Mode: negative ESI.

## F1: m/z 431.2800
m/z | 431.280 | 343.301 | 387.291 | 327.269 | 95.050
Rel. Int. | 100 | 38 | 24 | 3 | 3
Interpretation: Ion C26H39O5-, likely [M-H]- of C26H40O5; structure open.
Peak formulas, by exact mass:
  95.050 = C6H7O-
  327.269 = C23H35O-
  343.301 = C24H39O-
  387.291 = C25H39O3-
  431.280 = C26H39O5- (precursor)

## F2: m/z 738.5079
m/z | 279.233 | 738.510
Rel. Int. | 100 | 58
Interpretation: Ion C41H73NO8P-, likely [M-H]- of C41H74NO8P; structure open. Class: Glycerophospholipids.
Peak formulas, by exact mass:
  279.233 = C18H31O2-
  738.510 = C41H73NO8P- (precursor)

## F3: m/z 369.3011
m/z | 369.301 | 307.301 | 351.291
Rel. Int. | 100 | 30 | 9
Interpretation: Composition C22H41O4-; not identified further.
Peak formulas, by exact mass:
  307.301 = C21H39O-
  351.291 = C22H39O3-
  369.301 = C22H41O4- (precursor)

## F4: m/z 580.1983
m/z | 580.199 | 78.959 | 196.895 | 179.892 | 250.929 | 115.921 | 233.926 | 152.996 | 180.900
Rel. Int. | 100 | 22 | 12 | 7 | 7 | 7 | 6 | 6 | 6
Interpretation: Unknown.

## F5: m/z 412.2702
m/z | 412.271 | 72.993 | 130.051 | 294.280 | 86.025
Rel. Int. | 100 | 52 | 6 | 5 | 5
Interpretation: Best ion formula, uncertain: C22H38NO6-.
Peak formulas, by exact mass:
  72.993 = C2HO3-
  86.025 = C3H4NO2-
  130.051 = C5H8NO3-
  294.280 = C19H36NO-
  412.271 = C22H38NO6- (precursor)

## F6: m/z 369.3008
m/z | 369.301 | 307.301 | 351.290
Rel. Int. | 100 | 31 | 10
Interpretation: Composition C22H41O4-; not identified further.
Peak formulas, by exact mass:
  307.301 = C21H39O-
  351.290 = C22H39O3-
  369.301 = C22H41O4- (precursor)

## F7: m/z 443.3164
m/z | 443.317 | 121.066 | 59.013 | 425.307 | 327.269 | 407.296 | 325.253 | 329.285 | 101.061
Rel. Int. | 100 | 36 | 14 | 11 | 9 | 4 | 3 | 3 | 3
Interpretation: Composition C28H43O4-; not identified further.
Peak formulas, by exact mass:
  59.013 = C2H3O2-
  101.061 = C5H9O2-
  121.066 = C8H9O-
  325.253 = C23H33O-
  327.269 = C23H35O-
  329.285 = C23H37O-
  407.296 = C28H39O2-
  425.307 = C28H41O3-
  443.317 = C28H43O4- (precursor)

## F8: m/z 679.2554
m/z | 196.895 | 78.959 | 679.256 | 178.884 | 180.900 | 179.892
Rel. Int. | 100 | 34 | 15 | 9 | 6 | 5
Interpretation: No annotation.

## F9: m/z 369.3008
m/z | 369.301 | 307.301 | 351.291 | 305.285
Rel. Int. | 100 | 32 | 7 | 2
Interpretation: Composition C22H41O4-; not identified further. Class: Fatty Acyls.
Peak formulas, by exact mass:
  305.285 = C21H37O-
  307.301 = C21H39O-
  351.291 = C22H39O3-
  369.301 = C22H41O4- (precursor)

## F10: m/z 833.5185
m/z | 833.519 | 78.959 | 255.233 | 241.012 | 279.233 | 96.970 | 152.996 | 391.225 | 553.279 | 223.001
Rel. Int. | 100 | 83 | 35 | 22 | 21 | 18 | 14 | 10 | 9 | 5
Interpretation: Level 3: PI 16:0_18:2 | C43H79O13P | [M-H]-.
Peak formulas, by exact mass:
  78.959 = O3P-
  96.970 = H2O4P-
  152.996 = C3H6O5P-
  223.001 = C6H8O7P-
  241.012 = C6H10O8P-
  255.233 = C16H31O2-
  279.233 = C18H31O2-
  391.225 = C19H36O6P-
  553.279 = C25H46O11P-
  833.519 = C43H78O13P- (precursor)

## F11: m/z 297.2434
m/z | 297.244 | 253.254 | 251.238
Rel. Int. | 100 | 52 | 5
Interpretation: Composition C18H33O3-; not identified further.
Peak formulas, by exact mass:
  251.238 = C17H31O-
  253.254 = C17H33O-
  297.244 = C18H33O3- (precursor)

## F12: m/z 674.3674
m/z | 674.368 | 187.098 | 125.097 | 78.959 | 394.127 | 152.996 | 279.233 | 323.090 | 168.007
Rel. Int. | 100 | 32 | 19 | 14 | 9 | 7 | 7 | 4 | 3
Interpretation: Composition C33H57NO11P-; not identified further.
Peak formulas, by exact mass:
  78.959 = O3P-
  125.097 = C8H13O-
  152.996 = C3H6O5P-
  168.007 = C3H7NO5P-
  187.098 = C9H15O4-
  279.233 = C18H31O2-
  323.090 = C12H20O8P-
  394.127 = C15H25NO9P-
  674.368 = C33H57NO11P- (precursor)

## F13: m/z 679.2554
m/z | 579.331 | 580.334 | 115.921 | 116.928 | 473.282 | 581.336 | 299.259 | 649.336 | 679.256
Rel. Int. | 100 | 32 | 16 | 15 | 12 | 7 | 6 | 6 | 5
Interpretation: Not annotated.

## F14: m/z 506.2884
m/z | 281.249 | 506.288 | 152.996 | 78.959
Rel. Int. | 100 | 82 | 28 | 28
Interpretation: Ion C24H45NO8P-, likely [M-H]- of C24H46NO8P; structure open. Class: Glycerophospholipids.
Chance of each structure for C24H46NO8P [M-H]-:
  CCCCCCCCC=CCCCCCCCC(=O)OCC(O)COP(=O)(O)OCCNC=O (in silico) (0.13)
  CCCCCCCCC=CCCCCCCCC(=O)OCC(C)OP(=O)(O)OCC(N)C(=O)O (0.06)
  something else (0.81)
Peak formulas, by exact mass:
  78.959 = O3P-
  152.996 = C3H6O5P-
  281.249 = C18H33O2-
  506.288 = C24H45NO8P- (precursor)

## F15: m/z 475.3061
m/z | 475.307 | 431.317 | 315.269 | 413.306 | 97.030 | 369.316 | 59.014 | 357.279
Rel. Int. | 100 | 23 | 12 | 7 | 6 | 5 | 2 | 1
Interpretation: Ion C28H43O6-, likely [M-H]- of C28H44O6; structure open.
Peak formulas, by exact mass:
  59.014 = C2H3O2-
  97.030 = C5H5O2-
  315.269 = C22H35O-
  357.279 = C24H37O2-
  369.316 = C26H41O-
  413.306 = C27H41O3-
  431.317 = C27H43O4-
  475.307 = C28H43O6- (precursor)

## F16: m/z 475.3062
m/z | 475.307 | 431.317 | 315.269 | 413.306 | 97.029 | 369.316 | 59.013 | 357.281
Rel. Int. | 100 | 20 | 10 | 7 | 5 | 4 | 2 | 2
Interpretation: Ion C28H43O6-, likely [M-H]- of C28H44O6; structure open.
Peak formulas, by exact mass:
  59.013 = C2H3O2-
  97.029 = C5H5O2-
  315.269 = C22H35O-
  357.281 = C24H37O2-
  369.316 = C26H41O-
  413.306 = C27H41O3-
  431.317 = C27H43O4-
  475.307 = C28H43O6- (precursor)

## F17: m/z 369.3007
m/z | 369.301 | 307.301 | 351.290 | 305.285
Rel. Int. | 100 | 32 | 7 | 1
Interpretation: Composition C22H41O4-; not identified further.
Peak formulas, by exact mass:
  305.285 = C21H37O-
  307.301 = C21H39O-
  351.290 = C22H39O3-
  369.301 = C22H41O4- (precursor)

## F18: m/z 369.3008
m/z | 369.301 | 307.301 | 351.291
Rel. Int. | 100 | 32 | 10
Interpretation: Composition C22H41O4-; not identified further. Class: Fatty Acyls.
Peak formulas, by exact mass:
  307.301 = C21H39O-
  351.291 = C22H39O3-
  369.301 = C22H41O4- (precursor)

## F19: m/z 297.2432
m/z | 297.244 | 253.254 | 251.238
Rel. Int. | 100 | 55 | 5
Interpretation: Composition C18H33O3-; not identified further.
Peak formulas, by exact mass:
  251.238 = C17H31O-
  253.254 = C17H33O-
  297.244 = C18H33O3- (precursor)

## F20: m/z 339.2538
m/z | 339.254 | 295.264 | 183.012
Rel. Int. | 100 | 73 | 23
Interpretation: Ion C20H35O4-, likely [M-H]- of C20H36O4; structure open.
Peak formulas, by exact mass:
  295.264 = C19H35O2-
  339.254 = C20H35O4- (precursor)

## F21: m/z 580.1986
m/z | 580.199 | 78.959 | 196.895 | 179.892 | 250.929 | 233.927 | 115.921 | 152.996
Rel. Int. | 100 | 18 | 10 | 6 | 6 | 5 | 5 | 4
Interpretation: Unknown.

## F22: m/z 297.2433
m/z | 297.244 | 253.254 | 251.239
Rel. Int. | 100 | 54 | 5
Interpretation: Composition C18H33O3-; not identified further.
Peak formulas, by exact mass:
  251.239 = C17H31O-
  253.254 = C17H33O-
  297.244 = C18H33O3- (precursor)

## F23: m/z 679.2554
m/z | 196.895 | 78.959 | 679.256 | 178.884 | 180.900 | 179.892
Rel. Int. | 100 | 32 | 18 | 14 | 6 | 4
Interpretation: Not annotated.

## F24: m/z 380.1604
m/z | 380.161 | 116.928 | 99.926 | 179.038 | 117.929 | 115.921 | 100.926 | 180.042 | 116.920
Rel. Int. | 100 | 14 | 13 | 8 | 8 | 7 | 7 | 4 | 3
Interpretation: No annotation.

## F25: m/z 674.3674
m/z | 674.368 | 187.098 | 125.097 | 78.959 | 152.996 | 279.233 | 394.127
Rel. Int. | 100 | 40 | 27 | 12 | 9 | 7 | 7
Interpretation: Ion C33H57NO11P-, likely [M-H]- of C33H58NO11P; structure open. Class: Glycerophospholipids.
Peak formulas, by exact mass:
  78.959 = O3P-
  125.097 = C8H13O-
  152.996 = C3H6O5P-
  187.098 = C9H15O4-
  279.233 = C18H31O2-
  394.127 = C15H25NO9P-
  674.368 = C33H57NO11P- (precursor)

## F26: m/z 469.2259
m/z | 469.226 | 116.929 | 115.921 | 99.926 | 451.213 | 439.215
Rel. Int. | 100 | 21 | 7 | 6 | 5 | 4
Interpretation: Not annotated.

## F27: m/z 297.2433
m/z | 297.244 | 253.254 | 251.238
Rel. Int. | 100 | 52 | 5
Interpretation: Composition C18H33O3-; not identified further.
Peak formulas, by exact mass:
  251.238 = C17H31O-
  253.254 = C17H33O-
  297.244 = C18H33O3- (precursor)

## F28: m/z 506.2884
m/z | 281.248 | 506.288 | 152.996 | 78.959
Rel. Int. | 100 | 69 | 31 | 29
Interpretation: Ion C24H45NO8P-, likely [M-H]- of C24H46NO8P; structure open. Class: Glycerophospholipids.
Chance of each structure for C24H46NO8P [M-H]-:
  CCCCCCCCC=CCCCCCCCC(=O)OCC(O)COP(=O)(O)OCCNC=O (in silico) (0.13)
  CCCCCCCCC=CCCCCCCCC(=O)OCC(C)OP(=O)(O)OCC(N)C(=O)O (0.06)
  something else (0.81)
Peak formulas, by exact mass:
  78.959 = O3P-
  152.996 = C3H6O5P-
  281.248 = C18H33O2-
  506.288 = C24H45NO8P- (precursor)

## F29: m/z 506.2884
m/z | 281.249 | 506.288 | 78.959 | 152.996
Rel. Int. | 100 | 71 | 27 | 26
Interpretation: Ion C24H45NO8P-, likely [M-H]- of C24H46NO8P; structure open. Class: Glycerophospholipids.
Chance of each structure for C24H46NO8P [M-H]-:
  CCCCCCCCC=CCCCCCCCC(=O)OCC(O)COP(=O)(O)OCCNC=O (in silico) (0.13)
  CCCCCCCCC=CCCCCCCCC(=O)OCC(C)OP(=O)(O)OCC(N)C(=O)O (0.06)
  something else (0.81)
Peak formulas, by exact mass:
  78.959 = O3P-
  152.996 = C3H6O5P-
  281.249 = C18H33O2-
  506.288 = C24H45NO8P- (precursor)
